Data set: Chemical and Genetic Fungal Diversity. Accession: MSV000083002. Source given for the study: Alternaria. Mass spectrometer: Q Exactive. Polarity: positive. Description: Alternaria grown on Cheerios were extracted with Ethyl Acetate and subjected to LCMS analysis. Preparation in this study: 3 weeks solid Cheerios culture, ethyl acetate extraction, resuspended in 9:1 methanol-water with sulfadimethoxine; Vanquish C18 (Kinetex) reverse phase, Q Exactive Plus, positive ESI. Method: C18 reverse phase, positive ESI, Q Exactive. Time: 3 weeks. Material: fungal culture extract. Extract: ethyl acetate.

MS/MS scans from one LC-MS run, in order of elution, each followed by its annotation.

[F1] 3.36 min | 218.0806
add_peak(121.0645, 1) add_peak(135.0800, 2) add_peak(144.0806, 2) add_peak(145.0647, 1) add_peak(149.0593, 2) add_peak(159.0913, 2) add_peak(161.0594, 3) add_peak(163.0749, 9)(C10H11O2+ (C2HNO lost)) add_peak(172.0752, 100)(C11H10NO+ (CH2O2 lost)) add_peak(173.0595, 2) add_peak(173.0786, 7) add_peak(175.0750, 1) add_peak(177.0542, 3) add_peak(177.0895, 1) add_peak(189.0543, 5)(C11H9O3+ (CH3N lost)) add_peak(189.0904, 2) add_peak(190.0580, 2) add_peak(191.0699, 16)(C11H11O3+ (HCN lost)) add_peak(200.0702, 16)(C12H10NO2+ (H2O lost)) add_peak(201.0540, 2) add_peak(201.1051, 1) add_peak(218.0806, 99)(C12H12NO3+ precursor)
ID: Composition C12H12NO3+; not identified further.

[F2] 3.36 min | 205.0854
add_peak(81.0697, 3) add_peak(83.0125, 6)(C4H3O2+) add_peak(93.0696, 3) add_peak(107.0489, 9)(C7H7O+ (C5H6O2 lost)) add_peak(107.0852, 6)(C8H11+ (C4H2O3 lost)) add_peak(121.0645, 8)(C8H9O+ (C4H4O2 lost)) add_peak(131.0488, 5)(C9H7O+ (C3H6O2 lost)) add_peak(131.0852, 3) add_peak(135.0437, 3) add_peak(145.0645, 9)(C10H9O+ (C2H4O2 lost)) add_peak(149.0593, 41)(C9H9O2+ (C3H4O lost)) add_peak(159.0800, 11)(C11H11O+ (CH2O2 lost)) add_peak(159.1164, 5) add_peak(161.0593, 4)(C10H9O2+ (C2H4O lost)) add_peak(163.0385, 3) add_peak(163.0748, 12)(C10H11O2+ (C2H2O lost)) add_peak(177.0542, 100)(C10H9O3+ (C2H4 lost)) add_peak(177.0901, 25)(C11H13O2+ (CO lost)) add_peak(177.1263, 7) add_peak(178.0576, 7) add_peak(187.1111, 4) add_peak(205.0832, 18)(C12H13O3+ precursor)
ID: Composition C12H13O3+; not identified further.

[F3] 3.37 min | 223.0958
add_peak(83.0125, 36)(C4H3O2+) add_peak(121.0281, 10)(C7H5O2+) add_peak(123.0437, 22)(C7H7O2+) add_peak(145.0645, 24)(C10H9O+ (C2H6O3 lost)) add_peak(149.0229, 16)(C8H5O3+ (C4H10O lost)) add_peak(149.0594, 19)(C9H9O2+ (C3H6O2 lost)) add_peak(151.0750, 12)(C9H11O2+ (C3H4O2 lost)) add_peak(159.0800, 21)(C11H11O+ (CH2O2 + H2O lost)) add_peak(161.0592, 11)(C10H9O2+ (C2H6O2 lost)) add_peak(161.0957, 10)(C11H13O+ (CH2O3 lost)) add_peak(163.0386, 9)(C9H7O3+ (C3H8O lost)) add_peak(163.0749, 12)(C10H11O2+ (C2H4O2 lost)) add_peak(165.0905, 7)(C10H13O2+ (C2H2O2 lost)) add_peak(177.0543, 73)(C10H9O3+ (C2H6O lost)) add_peak(177.0904, 55)(C11H13O2+ (CH2O2 lost)) add_peak(179.0702, 9)(C10H11O3+ (C2H4O lost)) add_peak(181.0854, 15)(C10H13O3+ (C2H2O lost)) add_peak(195.0659, 8) add_peak(195.1008, 8)(C11H15O3+ (CO lost)) add_peak(205.0495, 29) add_peak(205.0854, 100)(C12H13O3+ (H2O lost)) add_peak(223.0954, 95)(C12H15O4+ precursor)
ID: Likely formula C12H14O4 ([M+H]+, ion C12H15O4+).

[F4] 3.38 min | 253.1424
add_peak(67.0542, 15)(C5H7+) add_peak(69.0334, 8)(C4H5O+) add_peak(93.0697, 3) add_peak(95.0489, 100)(C6H7O+) add_peak(96.0522, 3) add_peak(109.0645, 6)(C7H9O+) add_peak(111.0802, 3) add_peak(125.0594, 5)(C7H9O2+) add_peak(137.0594, 67)(C8H9O2+) add_peak(138.0626, 3) add_peak(165.0905, 6)(C10H13O2+ (C4H8O2 lost)) add_peak(167.0698, 24)(C9H11O3+ (C5H10O lost)) add_peak(175.0748, 5)(C11H11O2+ (C3H10O2 lost)) add_peak(177.0905, 6)(C11H13O2+ (C3H8O2 lost)) add_peak(185.0803, 5)(C9H13O4+ (C5H8 lost)) add_peak(188.0827, 5) add_peak(189.0905, 5)(C12H13O2+ (C2H8O2 lost)) add_peak(189.1268, 8)(C13H17O+ (CH2O2 + H2O lost)) add_peak(205.1217, 8)(C13H17O2+ (CH4O2 lost)) add_peak(217.1216, 14)(C14H17O2+ (2 H2O lost)) add_peak(235.1324, 8)(C14H19O3+ (H2O lost)) add_peak(253.1415, 4)(C14H21O4+ precursor)
ID: Likely formula C14H20O4 ([M+H]+, ion C14H21O4+).

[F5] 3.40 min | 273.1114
add_peak(79.0540, 13)(C6H7+) add_peak(81.0696, 72)(C6H9+) add_peak(105.0696, 21)(C8H9+) add_peak(149.0593, 7)(C9H9O2+) add_peak(151.0385, 16)(C8H7O3+) add_peak(161.0592, 13)(C10H9O2+) add_peak(163.0385, 9)(C9H7O3+) add_peak(163.0747, 10)(C10H11O2+) add_peak(177.0540, 40)(C10H9O3+ (C6H8O lost)) add_peak(179.0333, 14)(C9H7O4+ (C7H10 lost)) add_peak(181.0491, 8)(C9H9O4+ (C7H8 lost)) add_peak(189.0540, 48)(C11H9O3+ (C5H8O lost)) add_peak(193.0490, 50)(C10H9O4+ (C6H8 lost)) add_peak(198.0670, 8)(C13H10O2+•) add_peak(199.0747, 12)(C13H11O2+ (C3H6O2 lost)) add_peak(203.0333, 8)(C11H7O4+ (C5H10 lost)) add_peak(203.0695, 10)(C12H11O3+ (C4H6O lost)) add_peak(205.0489, 35)(C11H9O4+ (C5H8 lost)) add_peak(227.1059, 34)(C15H15O2+ (CH2O2 lost)) add_peak(245.1164, 69)(C15H17O3+ (CO lost)) add_peak(255.1006, 25)(C16H15O3+ (H2O lost)) add_peak(273.1114, 100)(C16H17O4+ precursor)
ID: Composition C16H17O4+; not identified further.

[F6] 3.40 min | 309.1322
add_peak(55.0544, 4) add_peak(79.0540, 3) add_peak(81.0697, 58)(C6H9+) add_peak(95.0853, 10)(C7H11+) add_peak(99.0802, 100)(C6H11O+) add_peak(100.0835, 2) add_peak(111.0802, 3) add_peak(112.0833, 2) add_peak(123.0437, 40)(C7H7O2+) add_peak(123.0800, 10)(C8H11O+) add_peak(139.0751, 2) add_peak(141.0906, 12)(C8H13O2+) add_peak(151.0386, 4)(C8H7O3+) add_peak(159.1012, 4) add_peak(165.0542, 2) add_peak(167.0335, 17)(C8H7O4+) add_peak(169.0490, 25)(C8H9O4+) add_peak(193.0491, 11)(C10H9O4+) add_peak(195.0283, 10)(C9H7O5+) add_peak(248.0627, 3) add_peak(290.1097, 4) add_peak(291.1210, 2)
ID: Composition C16H21O6+; not identified further.

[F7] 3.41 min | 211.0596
add_peak(123.0437, 100)(C7H7O2+ (C3H4O3 lost)) add_peak(124.0470, 4) add_peak(165.0541, 69)(C9H9O3+ (CH2O2 lost)) add_peak(166.0575, 3) add_peak(169.0492, 2) add_peak(193.0490, 50)(C10H9O4+ (H2O lost)) add_peak(194.0523, 2) add_peak(211.0592, 1)(C10H11O5+ precursor)
ID: Likely formula C10H10O5 ([M+H]+, ion C10H11O5+).

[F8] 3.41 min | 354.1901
add_peak(69.9513, 6) add_peak(81.0697, 33)(C6H9+) add_peak(95.0853, 9)(C7H11+) add_peak(99.0802, 100)(C6H11O+) add_peak(111.0802, 6)(C7H11O+) add_peak(123.0436, 22)(C7H7O2+) add_peak(123.0802, 13)(C8H11O+) add_peak(139.0751, 11)(C8H11O2+) add_peak(140.0785, 8) add_peak(141.0906, 33)(C8H13O2+) add_peak(151.0387, 7)(C8H7O3+) add_peak(159.1011, 13)(C8H15O3+) add_peak(167.0333, 13)(C8H7O4+) add_peak(169.0490, 48)(C8H9O4+) add_peak(193.0491, 13)(C10H9O4+) add_peak(195.0283, 18)(C9H7O5+) add_peak(248.0621, 5) add_peak(290.1094, 11) add_peak(291.1221, 11)(C16H19O5+ (C2H9NO lost)) add_peak(308.1198, 21) add_peak(309.1320, 29)(C16H21O6+ (C2H7N lost)) add_peak(313.1035, 15)
ID: Likely formula C18H24O6 ([M+NH4]+, ion C18H28NO6+).
Ranked candidates for C18H24O6 [M+NH4]+: 11% CCOC(=O)Cc1cc(O)cc(O)c1C(=O)CC1CCCC(C)O1 (in silico); 3% CCOC1CCCC(C)OC(=O)Cc2cc(O)cc(O)c2C(=O)C1 (in silico); 86% something else

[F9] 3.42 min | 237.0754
add_peak(83.0125, 10)(C4H3O2+) add_peak(95.0489, 9)(C6H7O+) add_peak(135.0437, 3) add_peak(135.0801, 6)(C9H11O+) add_peak(145.0645, 5)(C10H9O+ (C2H4O4 lost)) add_peak(149.0595, 2) add_peak(163.0385, 4)(C9H7O3+ (C3H6O2 lost)) add_peak(163.0749, 24)(C10H11O2+ (C2H2O3 lost)) add_peak(167.0334, 42)(C8H7O4+ (C4H6O lost)) add_peak(168.0368, 7) add_peak(175.0749, 12)(C11H11O2+ (CH2O3 lost)) add_peak(177.0901, 3) add_peak(190.0576, 5) add_peak(191.0698, 100)(C11H11O3+ (CH2O2 lost)) add_peak(192.0538, 2) add_peak(192.0732, 7) add_peak(195.0284, 17)(C9H7O5+ (C3H6 lost)) add_peak(196.0319, 3) add_peak(201.0543, 3) add_peak(218.0523, 4) add_peak(219.0648, 22)(C12H11O4+ (H2O lost)) add_peak(237.0750, 50)(C12H13O5+ precursor)
ID: Likely formula C12H12O5 ([M+H]+, ion C12H13O5+).
Ranked candidates for C12H12O5 [M+H]+: 39% Radicinin, CC=Cc1cc2c(c(=O)o1)C(=O)C(O)C(C)O2; 7% CC=Cc1cc2c(c(=O)o1)C(=O)C(O)(CC)O2; 7% CC1CC(=O)c2c(CC(=O)O)cc(O)cc2O1; 4% 3-butanoyl-5,7-dihydroxy-3H-2-benzofuran-1-one, CCCC(=O)C1OC(=O)c2c(O)cc(O)cc21; 43% something else

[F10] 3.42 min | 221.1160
add_peak(69.0334, 8)(C4H5O+) add_peak(107.0488, 6)(C7H7O+) add_peak(107.0852, 16)(C8H11+) add_peak(111.0437, 13)(C6H7O2+) add_peak(121.0645, 7)(C8H9O+) add_peak(147.0436, 10)(C9H7O2+ (C4H10O lost)) add_peak(147.0800, 9)(C10H11O+ (C3H6O2 lost)) add_peak(149.0593, 19)(C9H9O2+ (C4H8O lost)) add_peak(165.0542, 28)(C9H9O3+ (C4H8 lost)) add_peak(175.0386, 15) add_peak(175.0748, 19)(C11H11O2+ (C2H6O lost)) add_peak(175.1109, 6)(C12H15O+ (CH2O2 lost)) add_peak(177.0541, 100)(C10H9O3+ (C3H8 lost)) add_peak(178.0576, 8) add_peak(178.0982, 6) add_peak(179.1061, 18)(C11H15O2+ (C2H2O lost)) add_peak(193.0491, 69) add_peak(193.0854, 18)(C11H13O3+ (C2H4 lost)) add_peak(203.0335, 15) add_peak(203.0697, 34) add_peak(203.1056, 7)(C13H15O2+ (H2O lost)) add_peak(221.1136, 11)
ID: Composition C13H17O3+; not identified further.

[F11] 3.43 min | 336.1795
add_peak(67.0542, 26)(C5H7+) add_peak(70.0650, 13)(C4H8N+) add_peak(81.0697, 27)(C6H9+) add_peak(95.0489, 100)(C6H7O+) add_peak(95.0852, 15)(C7H11+) add_peak(99.0802, 8)(C6H11O+) add_peak(123.0437, 8)(C7H7O2+) add_peak(123.0801, 38)(C8H11O+) add_peak(126.0910, 25)(C7H12NO+) add_peak(152.1066, 63)(C9H14NO+) add_peak(167.0334, 6)(C8H7O4+) add_peak(168.1014, 43)(C9H14NO2+) add_peak(169.0490, 7)(C8H9O4+) add_peak(193.0491, 11)(C10H9O4+) add_peak(195.0283, 6)(C9H7O5+) add_peak(196.1327, 18)(C11H18NO2+) add_peak(224.1274, 77)(C12H18NO3+) add_peak(225.1308, 5) add_peak(242.1379, 32)(C12H20NO4+ (C6H6O lost)) add_peak(273.1112, 7)(C16H17O4+ (C2H9NO lost)) add_peak(291.1219, 5)(C16H19O5+ (C2H7N lost)) add_peak(336.1792, 23)(C18H26NO5+ precursor)
ID: Likely formula C18H25NO5 ([M+H]+, ion C18H26NO5+).

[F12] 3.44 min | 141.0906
add_peak(55.0545, 6)(C4H7+ (C4H6O2 lost)) add_peak(57.0337, 4)(C3H5O+ (C5H8O lost)) add_peak(67.0542, 16)(C5H7+ (C3H6O2 lost)) add_peak(71.0490, 2) add_peak(79.0541, 7)(C6H7+ (C2H6O2 lost)) add_peak(81.0335, 3) add_peak(81.0697, 100)(C6H9+ (C2H4O2 lost)) add_peak(82.0730, 6) add_peak(83.0489, 11)(C5H7O+ (C3H6O lost)) add_peak(84.0523, 2) add_peak(85.0282, 5)(C4H5O2+ (C4H8 lost)) add_peak(93.0697, 5)(C7H9+ (CH4O2 lost)) add_peak(95.0491, 2) add_peak(95.0853, 96)(C7H11+ (CH2O2 lost)) add_peak(96.0887, 6) add_peak(97.0647, 4) add_peak(99.0439, 2) add_peak(99.0803, 12)(C6H11O+ (C2H2O lost)) add_peak(105.0695, 3) add_peak(123.0440, 2) add_peak(123.0801, 20)(C8H11O+ (H2O lost)) add_peak(141.0908, 10)(C8H13O2+ precursor)
ID: Composition C8H13O2+; not identified further. May be an in-source fragment of F8.

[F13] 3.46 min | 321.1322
add_peak(67.0542, 21)(C5H7+) add_peak(69.0698, 12)(C5H9+) add_peak(79.0540, 4)(C6H7+) add_peak(81.0697, 5)(C6H9+) add_peak(85.0282, 6)(C4H5O2+) add_peak(93.0697, 16)(C7H9+) add_peak(95.0489, 6)(C6H7O+) add_peak(95.0853, 100)(C7H11+) add_peak(111.0801, 8)(C7H11O+) add_peak(121.0644, 23)(C8H9O+) add_peak(167.0334, 32)(C8H7O4+) add_peak(193.0490, 8)(C10H9O4+) add_peak(195.0283, 31)(C9H7O5+) add_peak(205.0491, 6)(C11H9O4+) add_peak(243.1008, 5)(C15H15O3+ (C2H6O3 lost)) add_peak(247.0593, 26)(C13H11O5+ (C4H10O lost)) add_peak(259.0957, 5)(C15H15O4+ (C2H6O2 lost)) add_peak(287.0906, 6)(C16H15O5+ (CH6O lost)) add_peak(289.1061, 60)(C16H17O5+ (CH4O lost)) add_peak(290.1095, 5) add_peak(305.1011, 6)(C16H17O6+ (CH4 lost)) add_peak(321.1306, 11)(C17H21O6+ precursor)
ID: Likely formula C17H20O6 ([M+H]+, ion C17H21O6+).

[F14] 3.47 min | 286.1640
add_peak(113.0594, 29)(C6H9O2+) add_peak(137.0594, 9)(C8H9O2+) add_peak(145.1008, 21)(C11H13+) add_peak(149.0957, 10)(C10H13O+) add_peak(151.0744, 9)(C9H11O2+) add_peak(163.1113, 31)(C11H15O+) add_peak(165.1268, 8)(C11H17O+) add_peak(173.0957, 12)(C12H13O+) add_peak(175.0385, 10) add_peak(187.1113, 19)(C13H15O+ (CH9NO4 lost)) add_peak(191.1062, 100)(C12H15O2+ (C2H9NO3 lost)) add_peak(205.1218, 29)(C13H17O2+ (CH7NO3 lost)) add_peak(209.1166, 8)(C12H17O3+ (C2H7NO2 lost)) add_peak(213.0898, 11) add_peak(215.1060, 18)(C14H15O2+ (H9NO3 lost)) add_peak(229.0489, 24) add_peak(231.0282, 21) add_peak(233.1166, 68)(C14H17O3+ (2 H2O + NH3 lost)) add_peak(241.0847, 22) add_peak(251.1271, 44)(C14H19O4+ (H2O + NH3 lost)) add_peak(259.0959, 29) add_peak(269.0801, 15)
ID: Likely formula C14H20O5 ([M+NH4]+, ion C14H24NO5+).

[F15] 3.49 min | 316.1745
add_peak(81.0697, 4) add_peak(95.0489, 4) add_peak(102.0911, 3) add_peak(123.1165, 3) add_peak(153.0542, 43)(C8H9O3+) add_peak(155.0698, 6)(C8H11O3+) add_peak(170.0569, 37)(C8H10O4+•) add_peak(182.0568, 6) add_peak(185.0804, 100)(C9H13O4+) add_peak(186.0838, 5) add_peak(193.0491, 8) add_peak(195.0648, 10) add_peak(196.0725, 9) add_peak(197.0803, 67)(C10H13O4+) add_peak(198.0834, 4) add_peak(211.0958, 15)(C11H15O4+) add_peak(216.1225, 2) add_peak(227.0908, 32)(C11H15O5+ (C4H11NO lost)) add_peak(239.0908, 10)(C12H15O5+ (C3H11NO lost)) add_peak(258.1119, 5) add_peak(271.1434, 10) add_peak(275.1244, 13)
ID: Likely formula C15H22O6 ([M+NH4]+, ion C15H26NO6+).

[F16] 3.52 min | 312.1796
add_peak(81.0697, 72)(C6H9+) add_peak(82.0730, 31) add_peak(95.0489, 29)(C6H7O+) add_peak(95.0853, 16)(C7H11+) add_peak(99.0802, 100)(C6H11O+) add_peak(100.0835, 51) add_peak(101.0856, 15) add_peak(123.0437, 31)(C7H7O2+) add_peak(123.0800, 13)(C8H11O+) add_peak(124.0471, 20) add_peak(125.0489, 13) add_peak(139.0750, 21)(C8H11O2+) add_peak(150.0908, 27)(C9H12NO+) add_peak(167.0335, 14)(C8H7O4+) add_peak(169.0382, 13) add_peak(171.0540, 15) add_peak(231.1011, 15)(C14H15O3+ (C2H11NO2 lost)) add_peak(249.1116, 30)(C14H17O4+ (C2H9NO lost)) add_peak(249.1818, 16) add_peak(267.1222, 22)(C14H19O5+ (C2H7N lost)) add_peak(275.1172, 17) add_peak(293.1275, 20)
ID: Composition C16H26NO5+; not identified further.

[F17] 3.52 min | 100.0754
add_peak(53.0024, 1) add_peak(53.0388, 1) add_peak(55.0544, 30)(C4H7+ (CH3NO lost)) add_peak(56.0578, 1) add_peak(57.0700, 26)(C4H9+ (HNCO lost)) add_peak(58.0288, 2)(C2H4NO+ (C3H6 lost)) add_peak(58.0733, 1) add_peak(69.0334, 2)(C4H5O+ (CH5N lost)) add_peak(72.0806, 2)(C4H10N+ (CO lost)) add_peak(79.0540, 1) add_peak(81.0697, 3) add_peak(82.0649, 1) add_peak(82.0728, 1) add_peak(83.0489, 28)(C5H7O+ (NH3 lost)) add_peak(84.0522, 1) add_peak(100.0754, 100)(C5H10NO+ precursor)
ID: Composition C5H10NO+; not identified further.

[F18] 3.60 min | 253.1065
add_peak(85.0646, 56)(C5H9O+) add_peak(109.0645, 12)(C7H9O+) add_peak(113.0594, 34)(C6H9O2+) add_peak(121.1009, 22)(C9H13+) add_peak(123.0801, 25)(C8H11O+) add_peak(135.0437, 12)(C8H7O2+) add_peak(137.0958, 34)(C9H13O+) add_peak(139.1113, 10)(C9H15O+) add_peak(147.0800, 33)(C10H11O+) add_peak(153.0542, 12)(C8H9O3+) add_peak(165.0906, 41)(C10H13O2+ (C3H4O3 lost)) add_peak(175.0748, 11)(C11H11O2+ (C2H6O3 lost)) add_peak(177.0905, 34)(C11H13O2+ (C2H4O3 lost)) add_peak(179.1061, 36)(C11H15O2+ (C2H2O3 lost)) add_peak(181.0490, 19)(C9H9O4+ (C4H8O lost)) add_peak(189.0907, 11)(C12H13O2+ (CH2O2 + H2O lost)) add_peak(193.0854, 19)(C11H13O3+ (C2H4O2 lost)) add_peak(207.1012, 100)(C12H15O3+ (CH2O2 lost)) add_peak(207.1372, 68) add_peak(235.0957, 26)(C13H15O4+ (H2O lost)) add_peak(235.1323, 56) add_peak(253.1064, 43)(C13H17O5+ precursor)
ID: Likely formula C13H16O5 ([M+H]+, ion C13H17O5+).

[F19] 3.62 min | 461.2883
add_peak(67.0542, 24)(C5H7+) add_peak(85.0646, 91)(C5H9O+) add_peak(95.0489, 25)(C6H7O+) add_peak(97.0646, 32)(C6H9O+) add_peak(113.0594, 89)(C6H9O2+) add_peak(123.0800, 11)(C8H11O+) add_peak(125.0959, 8)(C8H13O+) add_peak(171.1165, 9)(C13H15+) add_peak(265.1581, 26) add_peak(283.1686, 16)(C19H23O2+) add_peak(295.2047, 43)(C21H27O+) add_peak(301.1790, 47)(C19H25O3+) add_peak(313.2154, 51)(C21H29O2+) add_peak(331.2306, 10) add_peak(367.2251, 9)(C24H31O3+ (C3H10O3 lost)) add_peak(385.2363, 33)(C24H33O4+ (C3H8O2 lost)) add_peak(389.2463, 9)(C27H33O2+ (H8O4 lost)) add_peak(407.2566, 22)(C27H35O3+ (3 H2O lost)) add_peak(425.2673, 31)(C27H37O4+ (2 H2O lost)) add_peak(443.2779, 100)(C27H39O5+ (H2O lost)) add_peak(444.2810, 16) add_peak(461.2884, 82)(C27H41O6+ precursor)
ID: Composition C27H41O6+; not identified further.

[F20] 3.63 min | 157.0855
add_peak(55.0544, 14)(C4H7+) add_peak(57.0336, 100)(C3H5O+) add_peak(57.0700, 6)(C4H9+) add_peak(58.0370, 2) add_peak(58.0652, 3) add_peak(67.0542, 4)(C5H7+ (C3H6O3 lost)) add_peak(69.0698, 4)(C5H9+ (C3H4O3 lost)) add_peak(72.0806, 35) add_peak(73.0839, 3) add_peak(79.0540, 2) add_peak(83.0489, 10)(C5H7O+ (C3H6O2 lost)) add_peak(93.0697, 40)(C7H9+ (CH2O2 + H2O lost)) add_peak(94.0729, 2) add_peak(95.0490, 1) add_peak(95.0853, 6)(C7H11+ (CH2O3 lost)) add_peak(97.0646, 66)(C6H9O+ (C2H4O2 lost)) add_peak(98.0678, 2) add_peak(111.0801, 38)(C7H11O+ (CH2O2 lost)) add_peak(112.0833, 2) add_peak(115.0751, 8)(C6H11O2+ (C2H2O lost)) add_peak(139.0750, 18)(C8H11O2+ (H2O lost)) add_peak(157.0855, 48)(C8H13O3+ precursor)
ID: Composition C8H13O3+; not identified further.

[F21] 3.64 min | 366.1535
add_peak(57.0336, 11)(C3H5O+) add_peak(69.0698, 38)(C5H9+) add_peak(71.0490, 13)(C4H7O+) add_peak(93.0697, 35)(C7H9+) add_peak(95.0853, 8)(C7H11+) add_peak(97.0646, 100)(C6H9O+) add_peak(111.0802, 9)(C7H11O+) add_peak(113.0958, 7)(C7H13O+) add_peak(115.0750, 99)(C6H11O2+) add_peak(121.0644, 9)(C8H9O+) add_peak(123.0437, 29)(C7H7O2+) add_peak(139.0750, 27)(C8H11O2+) add_peak(151.0385, 37)(C8H7O3+) add_peak(157.0855, 21)(C8H13O3+) add_peak(167.0334, 61)(C8H7O4+) add_peak(193.0491, 21)(C10H9O4+) add_peak(195.0283, 85)(C9H7O5+) add_peak(215.0694, 7)(C13H11O3+) add_peak(265.1062, 61)(C14H17O5+) add_peak(289.1063, 39)(C16H17O5+ (C2H7NO2 lost)) add_peak(307.1166, 75)(C16H19O6+ (C2H5NO lost)) add_peak(308.1202, 7)
ID: Likely formula C18H20O7 ([M+NH4]+, ion C18H24NO7+).
Ranked candidates for C18H20O7 [M+NH4]+: 18% CC(=O)Oc1cc2c(c(OC(C)=O)c1)C(=O)CCCC(C)OC(=O)C2; 82% something else

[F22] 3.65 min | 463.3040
add_peak(67.0542, 24)(C5H7+) add_peak(85.0646, 100)(C5H9O+) add_peak(95.0489, 24)(C6H7O+) add_peak(95.0853, 9)(C7H11+) add_peak(113.0594, 92)(C6H9O2+) add_peak(125.0958, 10)(C8H13O+) add_peak(133.1009, 10)(C10H13+) add_peak(143.1063, 9)(C8H15O2+) add_peak(157.1008, 9)(C12H13+) add_peak(187.1478, 14)(C14H19+) add_peak(267.1738, 19) add_peak(285.1843, 18)(C19H25O2+) add_peak(297.2204, 59)(C21H29O+) add_peak(303.1946, 55)(C19H27O3+) add_peak(315.2309, 29)(C21H31O2+) add_peak(387.2516, 22)(C24H35O4+ (C3H8O2 lost)) add_peak(391.2614, 9)(C27H35O2+ (H8O4 lost)) add_peak(409.2726, 19)(C27H37O3+ (3 H2O lost)) add_peak(427.2828, 29)(C27H39O4+ (2 H2O lost)) add_peak(445.2935, 78)(C27H41O5+ (H2O lost)) add_peak(446.2965, 10) add_peak(463.3040, 40)(C27H43O6+ precursor)
ID: Composition C27H43O6+; not identified further.

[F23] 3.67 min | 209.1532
add_peak(55.0544, 3) add_peak(67.0542, 3) add_peak(71.0490, 13)(C4H7O+) add_peak(79.0541, 11)(C6H7+) add_peak(81.0697, 100)(C6H9+) add_peak(82.0730, 3) add_peak(85.0645, 4) add_peak(91.0540, 4) add_peak(93.0696, 5)(C7H9+) add_peak(95.0853, 5)(C7H11+) add_peak(97.0646, 7)(C6H9O+) add_peak(99.0802, 7)(C6H11O+) add_peak(105.0696, 4)(C8H9+) add_peak(107.0852, 10)(C8H11+) add_peak(119.0852, 4) add_peak(121.1009, 3) add_peak(123.0800, 4) add_peak(127.0750, 4) add_peak(131.0852, 5)(C10H11+ (C3H10O2 lost)) add_peak(145.1008, 3) add_peak(191.1425, 6)(C13H19O+ (H2O lost)) add_peak(209.1529, 10)(C13H21O2+ precursor)
ID: Composition C13H21O2+; not identified further.

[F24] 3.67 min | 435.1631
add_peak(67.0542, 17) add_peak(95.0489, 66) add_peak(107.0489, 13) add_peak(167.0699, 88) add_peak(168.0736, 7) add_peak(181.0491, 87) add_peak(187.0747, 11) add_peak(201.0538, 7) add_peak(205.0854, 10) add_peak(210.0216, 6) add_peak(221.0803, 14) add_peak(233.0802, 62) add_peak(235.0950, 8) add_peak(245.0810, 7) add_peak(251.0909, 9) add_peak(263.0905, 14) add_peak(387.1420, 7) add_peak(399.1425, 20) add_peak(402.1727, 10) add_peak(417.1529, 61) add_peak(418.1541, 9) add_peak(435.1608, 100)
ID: Unknown.

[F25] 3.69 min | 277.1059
add_peak(67.0542, 12)(C5H7+) add_peak(81.0697, 30)(C6H9+) add_peak(95.0489, 11)(C6H7O+) add_peak(109.0645, 38)(C7H9O+) add_peak(123.0437, 70)(C7H7O2+) add_peak(127.0750, 100)(C7H11O2+) add_peak(151.0386, 26)(C8H7O3+) add_peak(179.0334, 14)(C9H7O4+ (C6H10O lost)) add_peak(188.0701, 56) add_peak(189.0542, 19)(C11H9O3+ (C4H8O2 lost)) add_peak(193.0492, 11)(C10H9O4+ (C5H8O lost)) add_peak(205.0491, 37)(C11H9O4+ (C4H8O lost)) add_peak(205.0850, 11)(C12H13O3+ (C3H4O2 lost)) add_peak(217.0491, 37)(C12H9O4+ (C3H8O lost)) add_peak(231.0644, 23)(C13H11O4+ (C2H6O lost)) add_peak(231.1008, 17)(C14H15O3+ (CH2O2 lost)) add_peak(233.0802, 57)(C13H13O4+ (C2H4O lost)) add_peak(235.0596, 33)(C12H11O5+ (C3H6 lost)) add_peak(241.0852, 26)(C15H13O3+ (2 H2O lost)) add_peak(259.0598, 18) add_peak(259.0957, 91)(C15H15O4+ (H2O lost)) add_peak(277.1056, 90)(C15H17O5+ precursor)
ID: Composition C15H17O5+; not identified further.
